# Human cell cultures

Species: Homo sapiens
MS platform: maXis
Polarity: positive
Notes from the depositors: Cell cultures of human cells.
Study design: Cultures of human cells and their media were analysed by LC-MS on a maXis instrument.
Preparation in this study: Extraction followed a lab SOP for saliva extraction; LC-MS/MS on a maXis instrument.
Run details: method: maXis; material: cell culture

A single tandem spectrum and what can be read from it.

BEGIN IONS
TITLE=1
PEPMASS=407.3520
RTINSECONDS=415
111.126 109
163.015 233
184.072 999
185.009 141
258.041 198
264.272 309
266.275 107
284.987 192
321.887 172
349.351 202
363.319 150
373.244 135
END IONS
No confident match or formula.
